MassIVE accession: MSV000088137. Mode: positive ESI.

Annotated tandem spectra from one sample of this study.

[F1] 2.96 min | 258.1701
258.1703 29 precursor
225.1485 47
212.2014 31
207.1383 62
144.1023 38 C7H14NO2+
126.0918 25 C7H12NO+
116.0708 100 C5H10NO2+
99.0442 29 C5H7O2+
97.0648 27 C6H9O+
70.0655 48 C4H8N+
-> Composition C13H24NO4+; not identified further.

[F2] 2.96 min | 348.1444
313.1072 29 C18H17O5+
296.1000 22
295.0966 89 C18H15O4+
277.0860 29 C18H13O3+
253.0860 15 C16H13O3+
165.0548 16 C9H9O3+
149.0599 100 C9H9O2+
148.0476 11
147.0443 95 C9H7O2+
123.0443 59 C7H7O2+
-> C18H22NO6+; most likely C18H18O6 as [M+NH4]+. No structure assigned.
Chance of each structure for C18H18O6 [M+NH4]+: 0.12 O=C(O)CC(c1cccc(O)c1)C(CC(=O)O)c1cccc(O)c1 (in silico) | 0.04 O=C(O)CCc1ccc(Oc2cc(CCC(=O)O)ccc2O)cc1 | 0.84 none of these

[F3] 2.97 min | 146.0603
146.0603 51 precursor
123.9646 20
119.0857 9
119.0686 10
119.0493 10 C8H7O+
118.0653 100 C8H8N+
100.1121 24
99.0441 9
91.0542 13 C7H7+
84.0445 9
-> Composition C9H8NO+; not identified further.

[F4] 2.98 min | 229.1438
229.1436 26 precursor
193.1228 21 C12H17O2+
175.1120 18 C12H15O+
165.1276 100 C11H17O+
147.1171 95 C11H15+
123.1171 24 C9H15+
109.0649 17 C7H9O+
107.0857 18 C8H11+
105.0700 23 C8H9+
81.0700 22 C6H9+
-> Level 3: C12H20O4 | [M+H]+ | FA 12:2;O2 or isomer. The places of the oxygens and of any double bond are not determined.

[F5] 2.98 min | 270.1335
270.1332 100 precursor
237.1124 17
224.1280 21 C12H18NO3+
207.1019 89 C12H15O3+
189.0915 20 C12H13O2+
161.0962 82 C11H13O+
125.0965 28 C8H13O+
123.0807 18 C8H11O+
95.0855 18 C7H11+
81.0700 20 C6H9+
-> Best ion formula, uncertain: C13H20NO5+.

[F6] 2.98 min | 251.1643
251.1641 58 precursor
215.1281 31
169.1225 65 C10H17O2+
151.1120 51 C10H15O+
133.1014 79 C10H13+
125.0962 27 C8H13O+
123.0807 41 C8H11O+
111.0806 34 C7H11O+
101.0598 100 C5H9O2+
93.0700 50 C7H9+
-> Composition C15H23O3+; not identified further.

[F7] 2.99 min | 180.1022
180.1022 100 precursor
147.0444 14
138.0918 15 C8H12NO+
136.0762 12 C8H10NO+
123.0807 41 C8H11O+
121.1014 41 C9H13+
111.9685 33
107.0856 13 C8H11+
99.0442 73 C5H7O2+
71.0495 13 C4H7O+
-> Composition C10H14NO2+; not identified further.

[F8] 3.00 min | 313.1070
296.1004 11
295.0966 46 C18H15O4+
277.0861 26 C18H13O3+
271.0965 8 C16H15O4+
253.0860 15 C16H13O3+
150.0633 9
149.0599 71 C9H9O2+
148.0478 9
147.0443 100 C9H7O2+
119.0494 9 C8H7O+
-> Composition C18H17O5+; not identified further.

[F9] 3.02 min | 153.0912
153.0911 55 precursor
135.0808 45 C9H11O+
125.0964 18 C8H13O+
113.9639 60
111.0806 31 C7H11O+
109.1014 25 C8H13+
107.0856 44 C8H11+
95.0855 19 C7H11+
93.0699 100 C7H9+
72.9374 22
-> Composition C9H13O2+; not identified further.

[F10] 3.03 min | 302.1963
268.1626 19
267.1592 99 C15H23O4+
249.1486 52 C15H21O3+
231.1381 14 C15H19O2+
210.1209 14
209.1176 100 C12H17O3+
191.1071 14 C12H15O2+
167.1069 19 C10H15O2+
127.0756 15 C7H11O2+
99.0441 13 C5H7O2+
-> C15H28NO5+; most likely C15H24O5 as [M+NH4]+. No structure assigned.

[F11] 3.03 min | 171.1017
125.0963 34 C8H13O+
107.0856 28 C8H11+
100.1121 18
97.1012 100 C7H13+
93.0699 28 C7H9+
83.0857 56 C6H11+
81.0700 20 C6H9+
79.0544 20 C6H7+
67.0546 17 C5H7+
55.0547 97 C4H7+
-> Composition C9H15O3+; not identified further. Likely class: Lactones.

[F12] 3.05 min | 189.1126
189.1125 36 precursor
171.1017 13 C9H15O3+
153.0912 14 C9H13O2+
135.0807 17 C9H11O+
125.0964 100 C8H13O+
107.0856 29 C8H11+
97.1013 100 C7H13+
93.0700 14 C7H9+
83.0857 35 C6H11+
55.0547 31 C4H7+
-> Composition C9H17O4+; not identified further. Likely class: Fatty Acyls. Possibly formed in the source.

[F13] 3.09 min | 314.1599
314.1603 16 precursor
296.1494 11 C15H22NO5+
278.1387 13 C15H20NO4+
249.0909 9
236.1282 15 C13H18NO3+
149.0600 8 C9H9O2+
127.0950 8
126.0916 100 C7H12NO+
83.0857 34 C6H11+
55.0548 16 C4H7+
-> Composition C15H24NO6+; not identified further.

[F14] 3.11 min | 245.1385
245.1385 100 precursor
229.1436 28
227.1279 45 C12H19O4+
163.1118 70 C11H15O+
147.1171 28 C11H15+
145.1015 28 C11H13+
139.1121 53 C9H15O+
135.1171 40 C10H15+
121.1014 100 C9H13+
81.0700 32 C6H9+
-> Composition C12H21O5+; not identified further.

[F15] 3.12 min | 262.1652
246.1417 14
245.1385 100 C12H21O5+
227.1279 32 C12H19O4+
209.1176 10 C12H17O3+
191.1071 7 C12H15O2+
181.1226 7 C11H17O2+
163.1118 24 C11H15O+
139.1122 15 C9H15O+
135.1171 8 C10H15+
121.1014 27 C9H13+
-> Composition C12H24NO5+; not identified further.

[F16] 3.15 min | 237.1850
237.1850 29 precursor
177.1640 12 C13H21+
123.1171 19 C9H15+
121.1014 30 C9H13+
109.1014 50 C8H13+
107.0857 10 C8H11+
97.1013 13 C7H13+
95.0856 100 C7H11+
81.0700 33 C6H9+
69.0702 10 C5H9+
-> Composition C15H25O2+; not identified further.

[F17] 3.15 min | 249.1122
249.1122 100 precursor
231.1017 8 C14H15O3+
204.0787 9 C12H12O3+•
189.0914 8 C12H13O2+
187.0757 17 C12H11O2+
161.0962 7 C11H13O+
159.0805 21 C11H11O+
131.0859 10 C10H11+
129.0701 8 C10H9+
100.0758 8
-> Composition C14H17O4+; not identified further.

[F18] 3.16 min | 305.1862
305.1862 13 precursor
245.1649 17 C15H21N2O+
181.1057 11
180.1022 100 C10H14NO2+
168.1021 6 C9H14NO2+
166.0864 29 C9H12NO2+
138.0917 20 C8H12NO+
124.0760 7 C7H10NO+
108.0809 6 C7H10N+
95.0856 7 C7H11+
-> Composition C17H25N2O3+; not identified further.

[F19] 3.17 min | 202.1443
179.0004 13
156.1385 5 C9H18NO+
132.1022 53 C6H14NO2+
128.1437 5 C8H18N+
118.0865 6 C5H12NO2+
116.9634 8
87.1000 5
86.0965 100 C5H12N+
72.0811 10 C4H10N+
71.0494 14 C4H7O+
-> C10H20NO3+; most likely C10H19NO3 as [M+H]+. No structure assigned. Likely class: Carboxylic acids and derivatives.

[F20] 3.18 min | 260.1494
245.1385 84
227.1281 63
225.1122 82 C12H17O4+
207.1021 84 C12H15O3+
183.1021 68 C10H15O3+
179.1069 77 C11H15O2+
165.0912 65 C10H13O2+
163.1118 100 C11H15O+
151.0756 57 C9H11O2+
119.0858 73 C9H11+
-> Composition C12H22NO5+; not identified further.

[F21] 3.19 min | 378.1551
343.1178 20 C19H19O6+
326.1104 19
325.1071 100 C19H17O5+
307.0966 32 C19H15O4+
283.0966 43 C17H15O4+
231.0653 29 C13H11O4+
179.0706 15 C10H11O3+
147.0443 23 C9H7O2+
123.0443 12 C7H7O2+
121.0286 11 C7H5O2+
-> C19H24NO7+; most likely C19H20O7 as [M+NH4]+. No structure assigned.

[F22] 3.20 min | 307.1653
307.1657 21 precursor
290.1580 20
290.1389 42 C16H20NO4+
289.1547 100 C16H21N2O3+
272.1282 49 C16H18NO3+
164.0706 29 C9H10NO2+
150.0551 79 C8H8NO2+
138.0917 50 C8H12NO+
122.0603 45 C7H8NO+
97.0649 23 C6H9O+
-> Composition C16H23N2O4+; not identified further.

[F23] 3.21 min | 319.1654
319.1665 8 precursor
301.1547 19 C17H21N2O3+
274.1634 7
273.1599 36 C16H21N2O2+
195.0850 7
194.0818 48 C10H12NO3+
167.0899 13
166.0865 100 C9H12NO2+
149.0792 9
148.0760 81 C9H10NO+
-> C17H23N2O4+; most likely C17H22N2O4 as [M+H]+. No structure assigned.

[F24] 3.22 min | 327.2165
125.0963 24 C8H13O+
109.0651 20 C7H9O+
107.0857 25 C8H11+
99.0441 16 C5H7O2+
95.0856 13 C7H11+
93.0701 21 C7H9+
85.0650 17 C5H9O+
81.0701 17 C6H9+
71.0495 16 C4H7O+
59.0496 100 C3H7O+
-> C18H31O5+; most likely C18H30O5 as [M+H]+. No structure assigned.

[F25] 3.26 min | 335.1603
304.1374 11
303.1340 66 C16H19N2O4+
286.1272 10
285.1235 58 C16H17N2O3+
259.1447 5 C15H19N2O2+
258.1320 18
257.1285 100 C15H17N2O2+
243.1132 9 C14H15N2O2+
229.1337 9 C14H17N2O+
210.1131 4 C11H16NO3+
-> C17H23N2O5+; most likely C17H22N2O5 as [M+H]+. No structure assigned.

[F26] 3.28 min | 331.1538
287.1276 35 C17H19O4+
285.1122 17 C17H17O4+
255.1015 32 C16H15O3+
253.1223 16 C17H17O2+
227.1067 30 C15H15O2+
189.0914 31 C12H13O2+
163.0754 23 C10H11O2+
151.0755 100 C9H11O2+
149.0600 28 C9H9O2+
137.0601 53 C8H9O2+
-> Composition C19H23O5+; not identified further.

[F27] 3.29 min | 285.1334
267.1228 30 C14H19O5+
249.1121 46 C14H17O4+
221.1173 19 C13H17O3+
211.0603 23 C10H11O5+
207.1019 100 C12H15O3+
203.1072 23 C13H15O2+
167.0704 31 C9H11O3+
165.0547 47 C9H9O3+
153.0547 18 C8H9O3+
149.0962 20 C10H13O+
-> C14H21O6+; most likely C14H20O6 as [M+H]+. No structure assigned.
Chance of each structure for C14H20O6 [M+H]+: 0.21 Cc1c(CCCC(C)O)oc(CCC(=O)O)c1C(=O)O | 0.79 none of these

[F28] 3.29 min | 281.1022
281.1017 8 precursor
239.0913 44 C12H15O5+
222.0842 14
221.0810 80 C12H13O4+
195.1024 7 C11H15O3+
180.0742 10
179.0706 100 C10H11O3+
161.0599 7 C10H9O2+
135.0807 17 C9H11O+
81.0702 9 C6H9+
-> C14H17O6+; most likely C14H16O6 as [M+H]+. No structure assigned.

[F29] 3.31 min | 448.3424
432.3373 4
431.3352 32
430.3319 100 C27H44NO3+
133.0863 6
128.0709 11 C6H10NO2+
100.0758 4 C5H10NO+
89.0598 11
-> Composition C27H46NO4+; not identified further.

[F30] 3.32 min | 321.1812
303.1703 22 C17H23N2O3+
275.1754 32 C16H23N2O2+
196.0973 22 C10H14NO3+
178.0864 54 C10H12NO2+
168.1020 100 C9H14NO2+
150.0915 84 C9H12NO+
136.0760 17 C8H10NO+
126.0915 45 C7H12NO+
108.0808 64 C7H10N+
83.0856 20 C6H11+
-> Composition C17H25N2O4+; not identified further.

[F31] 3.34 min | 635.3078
552.5575 7
511.2268 8
510.2254 36 C27H32N3O7+
344.1311 13
343.1292 100 C18H19N2O5+
283.1082 10 C16H15N2O3+
180.1021 11 C10H14NO2+
157.8460 7
83.0857 13 C6H11+
55.0547 10 C4H7+
-> C34H43N4O8+; most likely C34H42N4O8 as [M+H]+. No structure assigned.

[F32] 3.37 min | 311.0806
311.0808 100 precursor
245.1033 18 C12H13N4O2+
218.0230 12 C6H8N3O4S+
157.0801 6
157.0150 4
156.0768 85 C6H10N3O2+
156.0115 70 C6H6NO2S+
155.0691 5
108.0444 42 C6H6NO+
92.0494 21 C6H6N+
-> [M+H]+, C12H14N4O4S, c1cc(S(=O)(=O)Nc2cc(OC)nc(OC)n2)ccc1N, Sulfadimethoxine [level 2] Alternative with the same formula: Sulfadoxine (COc1ncnc(NS(=O)(=O)c2ccc(N)cc2)c1OC).

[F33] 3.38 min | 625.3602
469.2536 17
468.2490 56 C26H34N3O5+
345.1773 15
344.1728 100 C19H24N2O4+•
343.1653 32 C19H23N2O4+
329.1501 13 C18H21N2O4+
301.1550 51 C17H21N2O3+
289.1545 14 C16H21N2O3+
180.1021 42 C10H14NO2+
91.8873 14
-> C34H49N4O7+; most likely C34H48N4O7 as [M+H]+. No structure assigned. Likely class: Tetrapyrroles and derivatives.

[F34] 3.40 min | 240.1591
222.1490 12 C13H20NO2+
206.1260 21
205.1227 100 C13H17O2+
177.0915 7 C11H13O2+
164.0790 6
163.0754 53 C10H11O2+
160.1203 6
159.1169 39 C12H15+
119.0858 5 C9H11+
107.0493 6 C7H7O+
-> Composition C13H22NO3+; not identified further. Likely class: Phenylpropanoic acids.

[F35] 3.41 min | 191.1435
191.1434 7 precursor
173.1327 7 C13H17+
149.1327 11 C11H17+
137.0964 18 C9H13O+
134.1048 12
133.1015 100 C10H13+
128.0195 4
121.1014 8 C9H13+
109.1014 4 C8H13+
107.0857 9 C8H11+
-> Composition C13H19O+; not identified further.
Chance of each structure: 0.07 CC1=CC(=O)CC(C)(C)C1C=CC(C)O as [M+H-H2O]+ | 0.05 4-(2,6,6-Trimethylcyclohexa-1,3-dienyl)but-3-en-2-one, CC(=O)C=CC1=C(C)C=CCC1(C)C as [M+H]+ | 0.04 CC(=O)C=CC1C(C)=CCC(O)C1(C)C as [M+H-H2O]+ | 0.03 Megastigmatrienone, C=CC=CC1C(C)=CC(=O)CC1(C)C as [M+H]+ | 0.81 none of these

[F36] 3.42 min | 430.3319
430.3321 100 precursor
180.1025 7 C10H14NO2+
147.1173 7 C11H15+
128.0709 28 C6H10NO2+
127.0756 8 C7H11O2+
126.0917 14 C7H12NO+
121.1016 7 C9H13+
93.0699 6 C7H9+
81.0701 7 C6H9+
81.0337 9 C5H5O+
-> Composition C27H44NO3+; not identified further.

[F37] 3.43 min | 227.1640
165.1275 52 C11H17O+
149.0599 97
147.1170 45 C11H15+
127.0756 100 C7H11O2+
123.0806 43 C8H11O+
121.1014 35 C9H13+
109.1014 40 C8H13+
109.0650 36 C7H9O+
95.0492 62 C6H7O+
83.0493 42 C5H7O+
-> C13H23O3+; most likely C13H22O3 as [M+H]+. No structure assigned.

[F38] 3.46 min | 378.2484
327.0692 11
235.1440 12
180.1024 10 C10H14NO2+
179.0164 27
116.0708 8
109.0650 7 C7H9O+
101.0599 8 C5H9O2+
99.0441 8 C5H7O2+
59.0496 100 C3H7O+
55.0548 9 C4H7+
-> C18H36NO7+; most likely C18H32O7 as [M+NH4]+. No structure assigned.
